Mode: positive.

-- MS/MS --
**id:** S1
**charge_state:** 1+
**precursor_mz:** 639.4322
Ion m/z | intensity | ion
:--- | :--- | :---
55.0549 | 3 | 
58.0659 | 7 | C3H8N+
72.0814 | 13 | C4H10N+
81.0706 | 2 | 
83.0496 | 1 | 
86.0969 | 22 | C5H12N+
100.1123 | 100 | C6H14N+
105.0701 | 3 | 
119.0856 | 3 | 
140.1432 | 4 | 
146.1179 | 2 | 
172.1332 | 3 | 
228.1595 | 7 | C12H22NO3+
299.2339 | 5 | C16H31N2O3+
327.2267 | 8 | C17H31N2O4+
458.3194 | 4 | 
611.4376 | 21 | C32H59N4O7+ (CO lost)
639.4355 | 10 | C33H59N4O8+ (precursor)
Interpretation: C33H59N4O8+; most likely C33H58N4O8 as [M+H]+. No structure assigned. (p = 0.97). Collision energy 27.5.
Candidates for C33H58N4O8 [M+H]+, with the chance of each: Sporidesmolide-I, CC(C)CC1N=C(O)C(C(C)C)N=C(O)C(C(C)C)OC(=O)C(CC(C)C)N(C)C(=O)C(C(C)C)N=C(O)C(C(C)C)OC1=O (0.30) | CC(C)CC1NC(=O)C(C(C)C)NC(=O)CC(C)COC(=O)C(CC(C)C)N(C)C(=O)C(C(C)C)NC(=O)C(C(C)C)OC1=O (0.15) | not listed (0.55)

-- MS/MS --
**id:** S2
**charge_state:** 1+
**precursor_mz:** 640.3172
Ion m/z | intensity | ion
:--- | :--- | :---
55.0550 | 10 | C4H7+
67.0549 | 20 | C5H7+
79.0547 | 33 | C6H7+
81.0704 | 18 | C6H9+
83.0496 | 10 | C5H7O+
85.0289 | 9 | C4H5O2+
91.0546 | 20 | C7H7+
93.0703 | 29 | C7H9+
95.0495 | 10 | C6H7O+
95.0859 | 11 | C7H11+
105.0701 | 18 | C8H9+
107.0858 | 8 | C8H11+
119.0855 | 10 | C9H11+
129.0697 | 8 | C10H9+
147.1166 | 16 | C11H15+
171.1166 | 13 | C13H15+
207.1377 | 8 | C13H19O2+
281.1741 | 100 | C16H25O4+
Interpretation: C28H50NO15+; most likely C28H46O15 as [M+NH4]+. No structure assigned. (p = 0.94). Collision energy 27.5.

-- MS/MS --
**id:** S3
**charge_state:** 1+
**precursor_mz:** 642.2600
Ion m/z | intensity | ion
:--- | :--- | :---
57.0706 | 7 | C4H9+
61.0290 | 6 | C2H5O2+
67.0549 | 7 | C5H7+
69.0342 | 9 | C4H5O+
85.0289 | 57 | C4H5O2+
85.0652 | 6 | C5H9O+
95.0494 | 20 | C6H7O+
97.0287 | 17 | C5H5O2+
111.0443 | 19 | C6H7O2+
113.0599 | 47 | C6H9O2+
121.0284 | 5 | C7H5O2+
127.0389 | 13 | C6H7O3+
131.0701 | 100 | C6H11O3+
139.0388 | 64 | C7H7O3+
145.0495 | 15 | C6H9O4+
163.0597 | 6 | C6H11O5+
171.0649 | 68 | C8H11O4+
293.1224 | 24 | C12H21O8+
Interpretation: C26H44NO17+; most likely C26H40O17 as [M+NH4]+. No structure assigned. (p = 0.98). Collision energy 27.5.

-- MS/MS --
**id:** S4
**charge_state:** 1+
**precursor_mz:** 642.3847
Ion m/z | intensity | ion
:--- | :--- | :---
55.0550 | 7 | C4H7+
67.0549 | 21 | C5H7+
69.0705 | 12 | C5H9+
79.0548 | 23 | C6H7+
81.0705 | 25 | C6H9+
91.0546 | 33 | C7H7+
93.0702 | 27 | C7H9+
95.0859 | 21 | C7H11+
105.0701 | 33 | C8H9+
107.0859 | 15 | C8H11+
117.0701 | 17 | C9H9+
119.0856 | 24 | C9H11+
129.0699 | 14 | C10H9+
131.0854 | 31 | C10H11+
133.1008 | 11 | C10H13+
145.1010 | 19 | C11H13+
445.2939 | 100 | C27H41O5+ (C6H15NO6 lost)
463.3029 | 37 | 
Interpretation: C33H56NO11+; most likely C33H52O11 as [M+NH4]+. No structure assigned. (p = 0.93). Collision energy 27.5.

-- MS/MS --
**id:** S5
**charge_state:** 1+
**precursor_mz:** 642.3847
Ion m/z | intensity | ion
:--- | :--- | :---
55.0550 | 7 | C4H7+
67.0549 | 21 | C5H7+
69.0705 | 12 | C5H9+
79.0548 | 23 | C6H7+
81.0705 | 25 | C6H9+
91.0546 | 33 | C7H7+
93.0702 | 27 | C7H9+
95.0859 | 21 | C7H11+
105.0701 | 33 | C8H9+
107.0859 | 15 | C8H11+
117.0701 | 17 | C9H9+
119.0856 | 24 | C9H11+
129.0699 | 14 | C10H9+
131.0854 | 31 | C10H11+
133.1008 | 11 | C10H13+
145.1010 | 19 | C11H13+
445.2939 | 100 | C27H41O5+ (C6H15NO6 lost)
463.3029 | 37 | 
Interpretation: C33H56NO11+; most likely C33H52O11 as [M+NH4]+. No structure assigned. (p = 0.93). Collision energy 27.5.

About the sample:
Organism listed for the study: Cercis glabra
Mass spectrometer: Q Exactive
Dataset: Reference metabolome of Cercis glabra, several tissues, redundant spectra removed
